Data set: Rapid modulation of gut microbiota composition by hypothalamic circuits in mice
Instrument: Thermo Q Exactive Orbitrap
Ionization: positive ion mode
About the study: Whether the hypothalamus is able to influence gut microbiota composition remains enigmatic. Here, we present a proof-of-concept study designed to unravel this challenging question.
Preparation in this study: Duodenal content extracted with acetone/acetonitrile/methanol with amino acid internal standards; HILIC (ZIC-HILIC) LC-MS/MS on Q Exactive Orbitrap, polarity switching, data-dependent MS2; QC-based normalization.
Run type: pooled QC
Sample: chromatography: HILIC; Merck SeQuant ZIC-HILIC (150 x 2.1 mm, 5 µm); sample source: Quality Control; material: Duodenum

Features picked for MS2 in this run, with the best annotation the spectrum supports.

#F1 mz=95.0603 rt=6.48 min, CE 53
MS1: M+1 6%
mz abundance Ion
54.0343 100.0 C3H4N+ loss of C2H3N
95.0605 4.1 precursor
What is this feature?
Ion formula C5H7N2+; adduct and structure open.

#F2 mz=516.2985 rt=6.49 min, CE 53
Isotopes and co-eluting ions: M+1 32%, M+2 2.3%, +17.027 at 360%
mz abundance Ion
480.2782 100.0 C26H42NO5S+ loss of 2 H2O
126.0220 61.3 C2H8NO3S+
91.0543 45.4 C7H7+
462.2678 43.3 C26H40NO4S+ loss of 3 H2O
105.0699 41.8 C8H9+
498.2889 24.8 C26H44NO6S+ loss of H2O
81.0699 21.8 C6H9+
516.3040 20.4 precursor
79.0543 19.8 C6H7+
119.0857 19.6 C9H11+
What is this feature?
Ion formula C26H46NO7S+; adduct and structure open.

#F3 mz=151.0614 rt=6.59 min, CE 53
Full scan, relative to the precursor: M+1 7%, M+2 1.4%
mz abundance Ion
151.0616 100.0 precursor
110.0350 12.0 C4H4N3O+ loss of C2H3N
133.0508 7.0 C6H5N4+ loss of H2O
92.0049 6.8
55.0294 5.6 C2H3N2+ loss of C4H4N2O
94.0400 4.9 C4H4N3+ loss of C2H3NO
82.0401 4.2 C3H4N3+ loss of C3H3NO
87.0041 2.9
124.0507 2.7 C5H6N3O+ loss of HCN
108.0557 2.6 C5H6N3+ loss of HNCO
Annotation?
Ion formula C6H7N4O+; adduct and structure open. Likely class: Imidazopyrimidines.

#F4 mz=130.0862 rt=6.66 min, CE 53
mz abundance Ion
88.0394 100.0 C3H6NO2+ loss of C3H6
71.0129 79.2 C3H3O2+ loss of C3H9N
57.0704 26.3 C4H9+ loss of C2H3NO2
74.0965 19.8 C4H12N+ loss of C2O2
84.0808 18.4 C5H10N+ loss of CH2O2
84.0443 16.6 C4H6NO+ loss of C2H6O
70.0652 6.1 C4H8N+ loss of C2H4O2
60.0557 5.9
130.0867 5.5 precursor
87.0043 5.2
What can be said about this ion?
Ion C6H12NO2+, likely [M+H]+ of C6H11NO2; structure open.
Candidates for C6H11NO2 [M+H]+, with the chance of each: CC(C)NC(=O)C=CO (in silico) (0.09); 3-propoxyprop-2-enamide, CCCOC=CC(N)=O (0.03); 3-hydroxy-N-propylprop-2-enamide, CCCNC(=O)C=CO (0.03); something else (0.85)

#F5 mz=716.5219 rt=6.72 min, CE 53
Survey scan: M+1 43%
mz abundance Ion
575.5038 100.0 C37H67O4+ loss of C2H8NO4P
716.5233 79.6 precursor
67.0544 67.6 C5H7+
81.0700 46.3 C6H9+
95.0856 32.9 C7H11+
57.0703 23.0 C4H9+
79.0544 22.1 C6H7+
55.0547 20.7 C4H7+
91.0545 13.0 C7H7+
69.0700 12.1 C5H9+
Identity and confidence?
Lipid: PE 34:2 (C39H74NO8P, [M+H]+). Sum composition; the individual chains are not resolved.

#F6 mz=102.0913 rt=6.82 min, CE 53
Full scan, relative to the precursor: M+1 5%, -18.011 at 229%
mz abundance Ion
58.0655 100.0 C3H8N+ loss of C2H4O
92.0054 4.4
91.9996 4.2
What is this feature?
Ion formula C5H12NO+; adduct and structure open.

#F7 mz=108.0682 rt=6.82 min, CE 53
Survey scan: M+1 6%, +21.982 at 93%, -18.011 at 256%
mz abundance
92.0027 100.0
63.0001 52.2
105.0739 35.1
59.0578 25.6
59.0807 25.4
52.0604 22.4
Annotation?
Not annotated.

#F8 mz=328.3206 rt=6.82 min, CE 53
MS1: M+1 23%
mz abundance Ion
328.3210 100.0 precursor
72.0809 84.3 C4H10N+
283.2640 15.5 C18H35O2+ loss of C2H7N
57.0702 14.3 C4H9+
90.0914 12.6 C4H12NO+
70.0651 8.8 C4H8N+
221.1732 7.6
261.8727 6.4
68.0475 5.5
Identity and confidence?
Ion C20H42NO2+, likely [M+H]+ of C20H41NO2; structure open. Likely class: Fatty Acyls.
Candidates for C20H41NO2 [M+H]+, with the chance of each: 2-(dimethylamino)ethyl hexadecanoate, CCCCCCCCCCCCCCCC(=O)OCCN(C)C (0.16); 1-(dimethylamino)ethyl hexadecanoate, CCCCCCCCCCCCCCCC(=O)OC(C)N(C)C (0.09); something else (0.75)

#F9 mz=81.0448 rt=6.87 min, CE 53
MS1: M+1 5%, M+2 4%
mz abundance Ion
54.0342 100.0 C3H4N+ loss of HCN
81.0448 62.5 precursor
53.9979 55.6
What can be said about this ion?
Ion C4H5N2+, likely [M+H]+ of C4H4N2; structure open.
Candidates for C4H4N2 [M+H]+, with the chance of each: Pyrimidine, c1cncnc1 (0.30); Pyrazine, c1cnccn1 (0.17); Succinonitrile, N#CCCC#N (0.09); Pyridazine, c1ccnnc1 (0.08); cyclobut-3-ene-1,2-diimine, N=c1ccc1=N (0.06); something else (0.30)

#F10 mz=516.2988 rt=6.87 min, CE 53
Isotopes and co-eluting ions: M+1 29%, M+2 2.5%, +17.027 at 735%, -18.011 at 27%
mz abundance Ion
480.2782 100.0 C26H42NO5S+ loss of 2 H2O
126.0221 76.7 C2H8NO3S+
91.0543 71.9 C7H7+
462.2676 60.5 C26H40NO4S+ loss of 3 H2O
105.0700 56.1 C8H9+
498.2888 48.6 C26H44NO6S+ loss of H2O
79.0543 35.4 C6H7+
119.0857 29.5 C9H11+
67.0544 26.7 C5H7+
81.0700 23.6 C6H9+
What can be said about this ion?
Ion formula C26H46NO7S+; adduct and structure open.

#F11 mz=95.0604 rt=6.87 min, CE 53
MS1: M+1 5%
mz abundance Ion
54.0343 100.0 C3H4N+ loss of C2H3N
What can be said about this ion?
Ion formula C5H7N2+; adduct and structure open.

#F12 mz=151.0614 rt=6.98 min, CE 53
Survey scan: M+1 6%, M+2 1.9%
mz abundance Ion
151.0617 100.0 precursor
110.0351 15.1 C4H4N3O+ loss of C2H3N
133.0513 7.2 C6H5N4+ loss of H2O
87.0043 5.5
94.0399 5.4 C4H4N3+ loss of C2H3NO
55.0295 5.1 C2H3N2+ loss of C4H4N2O
82.0400 4.3 C3H4N3+ loss of C3H3NO
124.0507 3.9 C5H6N3O+ loss of HCN
113.9637 3.7
92.0021 3.1
Which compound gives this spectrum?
Ion formula C6H7N4O+; adduct and structure open.
